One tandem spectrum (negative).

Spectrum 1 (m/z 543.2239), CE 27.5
59.0139	7	C2H3O2-
122.0373	5
150.0323	3
165.0557	5	C9H9O3-
167.0714	100	C9H11O3-
Interpretation: Tentative composition C29H35O10-.

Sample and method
Organism listed for the study: Taxus wallichiana var. chinensis
Mass spectrometer: Q Exactive
Project: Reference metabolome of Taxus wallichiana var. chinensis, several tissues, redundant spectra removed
